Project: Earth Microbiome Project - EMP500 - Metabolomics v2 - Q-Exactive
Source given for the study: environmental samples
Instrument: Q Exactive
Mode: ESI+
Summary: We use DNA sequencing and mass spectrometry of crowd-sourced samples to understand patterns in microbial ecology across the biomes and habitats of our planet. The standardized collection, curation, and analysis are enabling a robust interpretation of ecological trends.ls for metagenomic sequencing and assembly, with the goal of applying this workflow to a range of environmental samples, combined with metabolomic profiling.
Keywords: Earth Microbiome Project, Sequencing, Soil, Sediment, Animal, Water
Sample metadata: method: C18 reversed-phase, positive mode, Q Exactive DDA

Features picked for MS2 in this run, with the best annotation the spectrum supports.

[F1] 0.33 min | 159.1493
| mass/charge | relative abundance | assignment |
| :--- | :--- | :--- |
| 57.034 | 4 | C3H5O+ |
| 69.070 | 4 | C5H9+ |
| 70.065 | 14 |  |
| 86.060 | 13 | C4H8NO+ |
| 86.097 | 100 | C5H12N+ |
| 100.076 | 11 |  |
| 103.123 | 5 | C5H15N2+ |
| 113.071 | 10 |  |
| 142.123 | 46 | C8H16NO+ |
| 159.149 | 44 | C8H19N2O+ (precursor) |
Which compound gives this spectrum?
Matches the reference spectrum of C3:0 Cadaverine. Formula C8H18N2O, ion [M+H]+, structure CCC(=O)NCCCCCN.

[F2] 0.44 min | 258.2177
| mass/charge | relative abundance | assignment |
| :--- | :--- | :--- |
| 72.081 | 6 | C4H10N+ |
| 100.076 | 52 | C5H10NO+ |
| 114.091 | 43 | C6H12NO+ |
| 128.107 | 100 | C7H14NO+ |
| 131.118 | 6 |  |
| 145.134 | 6 | C7H17N2O+ |
| 159.149 | 8 | C8H19N2O+ |
| 258.218 | 88 | C13H28N3O2+ (precursor) |
What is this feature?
Level 3: related to the [M+H]+ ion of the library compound, CCCC(=O)NCCCCNCCCN, with +C2H2O (+42.0106 Da). So [M+H]+ of C13H27N3O2. The scaffold is a hypothesis.

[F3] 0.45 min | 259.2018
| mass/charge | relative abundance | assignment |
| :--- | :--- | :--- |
| 60.081 | 5 | C3H10N+ |
| 70.065 | 2 | C4H8N+ |
| 71.049 | 2 | C4H7O+ |
| 72.081 | 1 | C4H10N+ |
| 84.081 | 19 | C5H10N+ |
| 86.097 | 5 | C5H12N+ |
| 88.076 | 2 | C4H10NO+ |
| 100.076 | 4 | C5H10NO+ |
| 101.079 | 2 |  |
| 114.092 | 4 | C6H12NO+ |
| 115.095 | 2 |  |
| 127.050 | 2 | C5H7N2O2+ |
| 128.107 | 8 | C7H14NO+ |
| 129.110 | 5 |  |
| 130.086 | 27 | C6H12NO2+ |
| 136.075 | 1 | C8H10NO+ |
| 154.123 | 4 | C9H16NO+ |
| 156.138 | 3 | C9H18NO+ |
| 182.118 | 3 | C10H16NO2+ |
| 189.160 | 3 | C9H21N2O2+ |
| 200.128 | 10 | C10H18NO3+ |
| 259.201 | 100 | C13H27N2O3+ (precursor) |
Best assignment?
Ion formula C13H27N2O3+; adduct and structure open. Estimated probability 1.00.

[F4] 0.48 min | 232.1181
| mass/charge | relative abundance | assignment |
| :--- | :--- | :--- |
| 56.050 | 52 | C3H6N+ |
| 57.070 | 12 | C4H9+ |
| 74.060 | 9 | C3H8NO+ |
| 84.045 | 9 | C4H6NO+ |
| 84.081 | 20 | C5H10N+ |
| 96.081 | 4 | C6H10N+ |
| 102.055 | 100 | C4H8NO2+ |
| 114.091 | 11 | C6H12NO+ |
| 129.102 | 4 |  |
| 130.106 | 5 |  |
| 140.107 | 31 | C8H14NO+ |
| 142.086 | 48 | C7H12NO2+ |
| 186.112 | 83 | C9H16NO3+ |
| 188.092 | 15 | C8H14NO4+ |
| 232.117 | 8 | C10H18NO5+ (precursor) |
Annotation?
Ion C10H18NO5+, likely [M+H]+ of C10H17NO5; structure open. Likely class: Carboxylic acids and derivatives. Estimated probability 0.96.

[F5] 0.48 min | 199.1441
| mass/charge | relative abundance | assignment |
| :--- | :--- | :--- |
| 72.081 | 3 | C4H10N+ |
| 84.081 | 2 | C5H10N+ |
| 86.097 | 2 | C5H12N+ |
| 122.084 | 2 |  |
| 128.107 | 9 | C7H14NO+ |
| 129.102 | 4 | C6H13N2O+ |
| 137.107 | 20 | C8H13N2+ |
| 139.087 | 2 | C7H11N2O+ |
| 151.123 | 22 | C9H15N2+ |
| 163.087 | 1 |  |
| 181.098 | 5 |  |
| 181.133 | 33 | C10H17N2O+ |
| 199.144 | 100 | C10H19N2O2+ (precursor) |
What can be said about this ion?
Ion formula C10H19N2O2+; adduct and structure open. Estimated probability 0.98.

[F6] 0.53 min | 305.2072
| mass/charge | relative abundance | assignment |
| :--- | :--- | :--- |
| 84.081 | 10 | C5H10N+ |
| 86.097 | 17 | C5H12N+ |
| 156.138 | 10 | C9H18NO+ |
| 164.107 | 37 | C10H14NO+ |
| 173.165 | 8 | C9H21N2O+ |
| 180.102 | 5 |  |
| 181.134 | 6 |  |
| 251.175 | 100 | C14H23N2O2+ |
| 305.210 | 6 | C14H29N2O5+ (precursor) |
Which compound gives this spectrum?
Ion C14H29N2O5+; neutral C14H28N2O5, RDBE 2; structure open.

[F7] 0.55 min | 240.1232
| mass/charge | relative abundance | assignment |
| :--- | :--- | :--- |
| 55.055 | 19 | C4H7+ |
| 83.049 | 9 | C5H7O+ |
| 101.060 | 28 | C5H9O2+ |
| 110.071 | 5 |  |
| 140.071 | 94 | C7H10NO2+ |
| 156.077 | 4 |  |
| 240.123 | 100 | C12H18NO4+ (precursor) |
Annotation?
Ion formula C12H18NO4+; adduct and structure open. Estimated probability 0.99.

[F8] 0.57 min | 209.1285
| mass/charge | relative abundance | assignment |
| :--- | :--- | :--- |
| 70.065 | 1 | C4H8N+ |
| 109.076 | 1 | C6H9N2+ |
| 109.084 | 2 |  |
| 121.064 | 2 | C8H9O+ |
| 124.051 | 1 |  |
| 137.046 | 1 |  |
| 141.048 | 1 |  |
| 149.107 | 12 | C9H13N2+ |
| 150.115 | 1 |  |
| 163.124 | 2 | C10H15N2+ |
| 164.071 | 4 | C9H10NO2+ |
| 165.138 | 1 | C10H17N2+ |
| 179.082 | 1 | C9H11N2O2+ |
| 191.081 | 1 |  |
| 191.118 | 19 | C11H15N2O+ |
| 204.053 | 1 |  |
| 209.128 | 100 | C11H17N2O2+ (precursor) |
What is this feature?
Ion formula C11H17N2O2+; adduct and structure open. Estimated probability 1.00.

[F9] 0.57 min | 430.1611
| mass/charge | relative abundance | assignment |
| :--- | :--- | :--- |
| 70.065 | 6 | C4H8N+ |
| 72.081 | 5 | C4H10N+ |
| 84.081 | 14 | C5H10N+ |
| 86.097 | 7 | C5H12N+ |
| 87.055 | 5 | C3H7N2O+ |
| 99.055 | 4 | C4H7N2O+ |
| 223.076 | 17 | C15H11O2+ |
| 235.075 | 14 | C16H11O2+ |
| 241.086 | 33 | C15H13O3+ |
| 252.101 | 7 | C16H14NO2+ |
| 253.086 | 22 | C16H13O3+ |
| 323.888 | 5 |  |
| 354.147 | 4 |  |
| 367.128 | 48 | C20H19N2O5+ |
| 384.105 | 5 |  |
| 384.155 | 100 | C20H22N3O5+ |
| 413.133 | 5 |  |
| 430.160 | 65 | C21H24N3O7+ (precursor) |
Best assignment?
Ion C21H24N3O7+, likely [M+H]+ of C21H23N3O7; structure open. Likely class: Carboxylic acids and derivatives. Estimated probability 0.92.

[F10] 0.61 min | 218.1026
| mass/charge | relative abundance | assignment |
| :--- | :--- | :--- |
| 55.935 | 6 |  |
| 56.050 | 13 | C3H6N+ |
| 71.049 | 16 | C4H7O+ |
| 84.044 | 46 | C4H6NO+ |
| 84.081 | 6 | C5H10N+ |
| 88.039 | 4 | C3H6NO2+ |
| 102.055 | 49 | C4H8NO2+ |
| 126.091 | 7 | C7H12NO+ |
| 128.071 | 9 | C6H10NO2+ |
| 130.050 | 100 | C5H8NO3+ |
| 143.044 | 5 |  |
| 143.126 | 6 |  |
| 148.060 | 54 | C5H10NO4+ |
| 172.097 | 19 | C8H14NO3+ |
| 200.974 | 9 |  |
Annotation?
Ion C9H16NO5+, likely [M+H]+ of C9H15NO5; structure open. Likely class: Carboxylic acids and derivatives. Estimated probability 0.96.
Structure candidates for C9H15NO5 [M+H]+, most likely first: 2-(butanoylamino)pentanedioic acid, CCCC(=O)NC(CCC(=O)O)C(=O)O 0.42 | none of these 0.58

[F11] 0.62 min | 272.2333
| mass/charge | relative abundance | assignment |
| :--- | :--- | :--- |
| 70.065 | 5 | C4H8N+ |
| 86.060 | 5 | C4H8NO+ |
| 86.097 | 5 | C5H12N+ |
| 100.076 | 6 | C5H10NO+ |
| 114.091 | 83 | C6H12NO+ |
| 128.071 | 5 | C6H10NO2+ |
| 128.107 | 100 | C7H14NO+ |
| 140.071 | 6 | C7H10NO2+ |
| 142.122 | 10 | C8H16NO+ |
| 145.133 | 7 | C7H17N2O+ |
| 159.149 | 10 | C8H19N2O+ |
| 226.134 | 9 |  |
| 272.233 | 69 | C14H30N3O2+ (precursor) |
Annotation?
Ion formula C14H30N3O2+; adduct and structure open. Estimated probability 0.98.

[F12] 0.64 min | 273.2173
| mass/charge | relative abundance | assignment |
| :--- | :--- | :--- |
| 57.070 | 3 | C4H9+ |
| 60.081 | 4 | C3H10N+ |
| 72.081 | 2 | C4H10N+ |
| 84.081 | 20 | C5H10N+ |
| 85.065 | 4 | C5H9O+ |
| 86.097 | 6 | C5H12N+ |
| 88.039 | 2 | C3H6NO2+ |
| 102.091 | 4 | C5H12NO+ |
| 110.071 | 2 |  |
| 114.091 | 6 | C6H12NO+ |
| 115.095 | 2 |  |
| 127.032 | 3 |  |
| 128.040 | 4 |  |
| 128.107 | 6 | C7H14NO+ |
| 129.110 | 3 |  |
| 130.086 | 32 | C6H12NO2+ |
| 168.138 | 4 | C10H18NO+ |
| 170.154 | 3 | C10H20NO+ |
| 189.160 | 4 | C9H21N2O2+ |
| 214.144 | 7 | C11H20NO3+ |
| 229.133 | 3 |  |
| 273.217 | 100 | C14H29N2O3+ (precursor) |
Identity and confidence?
Ion formula C14H29N2O3+; adduct and structure open. Likely class: Carboxylic acids and derivatives. Estimated probability 0.99.

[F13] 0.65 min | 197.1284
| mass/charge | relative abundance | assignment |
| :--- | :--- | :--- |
| 84.045 | 5 | C4H6NO+ |
| 84.081 | 3 | C5H10N+ |
| 86.096 | 5 | C5H12N+ |
| 137.107 | 41 | C8H13N2+ |
| 151.123 | 5 | C9H15N2+ |
| 165.102 | 4 | C9H13N2O+ |
| 179.118 | 70 | C10H15N2O+ |
| 197.129 | 100 | C10H17N2O2+ (precursor) |
What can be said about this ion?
Ion formula C10H17N2O2+; adduct and structure open. Estimated probability 1.00.

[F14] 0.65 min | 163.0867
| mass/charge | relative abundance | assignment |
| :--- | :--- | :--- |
| 145.076 | 61 | C9H9N2+ |
| 146.060 | 100 | C9H8NO+ |
| 163.087 | 21 | C9H11N2O+ (precursor) |
Best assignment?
Ion formula C9H11N2O+; adduct and structure open. Estimated probability 1.00.

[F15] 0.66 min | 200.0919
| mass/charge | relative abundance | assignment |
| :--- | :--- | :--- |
| 67.055 | 5 | C5H7+ |
| 84.045 | 31 | C4H6NO+ |
| 86.096 | 5 | C5H12N+ |
| 93.070 | 5 | C7H9+ |
| 95.049 | 12 | C6H7O+ |
| 98.096 | 11 | C6H12N+ |
| 102.055 | 33 | C4H8NO2+ |
| 109.065 | 13 | C7H9O+ |
| 111.080 | 7 | C7H11O+ |
| 120.057 | 9 |  |
| 121.060 | 7 |  |
| 122.060 | 7 | C7H8NO+ |
| 123.044 | 26 | C7H7O2+ |
| 130.050 | 32 | C5H8NO3+ |
| 136.076 | 16 | C8H10NO+ |
| 137.060 | 57 | C8H9O2+ |
| 154.087 | 12 | C8H12NO2+ |
| 164.071 | 30 | C9H10NO2+ |
| 165.055 | 100 | C9H9O3+ |
| 182.081 | 28 | C9H12NO3+ |
| 183.065 | 89 | C9H11O4+ |
| 200.092 | 21 | C9H14NO4+ (precursor) |
Which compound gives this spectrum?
Ion formula C9H14NO4+; adduct and structure open. Estimated probability 0.99.

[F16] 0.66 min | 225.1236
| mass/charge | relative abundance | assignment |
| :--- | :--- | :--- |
| 134.060 | 14 | C8H8NO+ |
| 140.071 | 8 | C7H10NO2+ |
| 152.071 | 100 | C8H10NO2+ |
| 165.074 | 13 |  |
| 169.097 | 4 | C8H13N2O2+ |
| 210.072 | 25 |  |
| 225.123 | 60 | C11H17N2O3+ (precursor) |
Annotation?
Ion C11H17N2O3+, likely [M+H]+ of C11H16N2O3; structure open. Likely class: Pyridines and derivatives. Estimated probability 0.94.
Structure candidates for C11H16N2O3 [M+H]+, most likely first: CCC(=O)NCc1c(CO)cnc(C)c1O 0.24 | none of these 0.76

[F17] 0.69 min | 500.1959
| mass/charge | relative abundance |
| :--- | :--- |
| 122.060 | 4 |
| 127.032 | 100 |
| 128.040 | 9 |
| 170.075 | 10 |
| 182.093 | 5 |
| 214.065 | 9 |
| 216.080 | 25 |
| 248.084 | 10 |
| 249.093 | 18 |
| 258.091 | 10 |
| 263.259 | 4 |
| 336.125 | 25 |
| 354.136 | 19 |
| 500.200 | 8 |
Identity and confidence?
No confident match or formula.

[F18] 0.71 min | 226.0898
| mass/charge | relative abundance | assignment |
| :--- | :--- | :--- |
| 69.070 | 3 | C5H9+ |
| 126.055 | 2 | C6H8NO2+ |
| 138.037 | 1 | C7H8NS+ |
| 140.071 | 20 | C7H10NO2+ |
| 153.075 | 1 |  |
| 180.084 | 3 | C10H14NS+ |
| 208.079 | 1 | C11H14NOS+ |
| 226.090 | 100 | C11H16NO2S+ (precursor) |
Best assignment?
Ion C11H16NO2S+; neutral C11H15NO2S, RDBE 5; structure open.

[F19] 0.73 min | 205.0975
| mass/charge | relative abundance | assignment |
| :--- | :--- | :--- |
| 120.081 | 15 | C8H10N+ |
| 144.081 | 12 | C10H10N+ |
| 146.060 | 11 | C9H8NO+ |
| 159.092 | 31 | C10H11N2+ |
| 160.076 | 24 | C10H10NO+ |
| 182.077 | 9 |  |
| 187.087 | 8 | C11H11N2O+ |
| 188.071 | 100 | C11H10NO2+ |
| 205.097 | 56 | C11H13N2O2+ (precursor) |
Identity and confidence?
Ion C11H13N2O2+, likely [M+H]+ of C11H12N2O2; structure open. Estimated probability 0.77.
Structure candidates for C11H12N2O2 [M+H]+, most likely first: 2-(1H-indol-3-ylmethylamino)acetic acid, O=C(O)CNCc1c[nH]c2ccccc12 0.11 | N-[2-(5-hydroxy-1H-indol-3-yl)ethyl]formamide, O=CNCCc1c[nH]c2ccc(O)cc12 (in silico) 0.07 | Tryptophan, NC(Cc1c[nH]c2ccccc12)C(=O)O 0.04 | none of these 0.78

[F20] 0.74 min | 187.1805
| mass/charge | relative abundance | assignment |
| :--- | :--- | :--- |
| 57.070 | 12 | C4H9+ |
| 72.045 | 6 | C3H6NO+ |
| 85.065 | 5 | C5H9O+ |
| 86.097 | 100 | C5H12N+ |
| 103.123 | 7 | C5H15N2+ |
| 128.107 | 58 | C7H14NO+ |
| 145.133 | 68 | C7H17N2O+ |
| 170.154 | 21 | C10H20NO+ |
| 187.180 | 33 | C10H23N2O+ (precursor) |
Annotation?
Ion C10H23N2O+, likely [M+H]+ of C10H22N2O; structure open. Estimated probability 0.97.

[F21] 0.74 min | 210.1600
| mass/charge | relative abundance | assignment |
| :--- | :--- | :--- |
| 109.076 | 100 | C6H9N2+ |
| 126.103 | 42 | C6H12N3+ |
| 192.150 | 8 | C11H18N3+ |
| 205.056 | 5 |  |
| 210.162 | 53 | C11H20N3O+ (precursor) |
Annotation?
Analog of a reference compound (CCCCC(=O)NCCc1c[nH]cn1); mass difference +14.0157, +CH2. Likely C11H19N3O, observed as [M+H]+. Probably one more CH2 (methylated form or homolog); the site is not known. Treat the relationship as a lead only.

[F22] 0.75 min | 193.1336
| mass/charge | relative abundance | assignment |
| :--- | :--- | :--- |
| 91.054 | 8 | C7H7+ |
| 120.081 | 6 | C8H10N+ |
| 164.107 | 12 | C10H14NO+ |
| 176.107 | 100 | C11H14NO+ |
| 193.134 | 34 | C11H17N2O+ (precursor) |
Identity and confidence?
Ion C11H17N2O+, likely [M+H]+ of C11H16N2O; structure open. Estimated probability 0.97.
Structure candidates for C11H16N2O [M+H]+, most likely first: N-(3-aminopropyl)-2-phenylacetamide, NCCCNC(=O)Cc1ccccc1 (in silico) 0.18 | none of these 0.82

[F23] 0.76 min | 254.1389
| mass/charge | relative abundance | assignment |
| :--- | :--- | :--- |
| 105.070 | 70 | C8H9+ |
| 134.096 | 9 | C9H12N+ |
| 218.117 | 6 | C13H16NO2+ |
| 236.128 | 100 | C13H18NO3+ |
| 254.139 | 7 | C13H20NO4+ (precursor) |
Best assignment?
Ion C13H20NO4+, likely [M+H]+ of C13H19NO4; structure open. Likely class: Benzene and substituted derivatives. Estimated probability 0.98.

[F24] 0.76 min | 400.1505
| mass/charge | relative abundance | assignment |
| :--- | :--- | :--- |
| 65.031 | 4 |  |
| 70.065 | 6 | C4H8N+ |
| 110.071 | 7 | C5H8N3+ |
| 207.823 | 6 |  |
| 221.052 | 7 |  |
| 223.076 | 10 | C15H11O2+ |
| 225.090 | 12 | C13H11N3O+• |
| 235.075 | 15 | C16H11O2+ |
| 252.101 | 11 | C16H14NO2+ |
| 332.101 | 6 |  |
| 337.118 | 25 | C19H17N2O4+ |
| 354.145 | 100 | C19H20N3O4+ |
| 355.130 | 8 |  |
| 383.123 | 14 | C20H19N2O6+ |
| 384.962 | 8 |  |
| 400.149 | 30 | C20H22N3O6+ (precursor) |
Best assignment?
Ion C20H22N3O6+, likely [M+H]+ of C20H21N3O6; structure open. Likely class: Carboxylic acids and derivatives. Estimated probability 0.90.
Structure candidates for C20H21N3O6 [M+H]+, most likely first: NC(Cc1ccc(O)c(-c2cc(CC3NC(=O)CNC3=O)ccc2O)c1)C(=O)O (in silico) 0.06 | NC1Cc2ccc(O)c(c2)Oc2ccc(cc2)CC(C(=O)O)NC(=O)CNC1=O (in silico) 0.04 | CC1NC(=O)C(N)c2ccc(O)c(c2)-c2cc(ccc2O)CC(C(=O)O)NC1=O 0.04 | none of these 0.86

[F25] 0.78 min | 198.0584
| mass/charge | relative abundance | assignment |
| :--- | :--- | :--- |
| 84.081 | 5 | C5H10N+ |
| 106.065 | 17 | C7H8N+ |
| 125.042 | 6 | C7H9S+ |
| 132.044 | 100 | C8H6NO+ |
| 138.128 | 7 |  |
| 150.055 | 10 | C8H8NO2+ |
| 180.048 | 21 | C9H10NOS+ |
| 198.059 | 24 | C9H12NO2S+ (precursor) |
What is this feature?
Best ion formula, uncertain: C9H12NO2S+. Estimated probability 0.60.
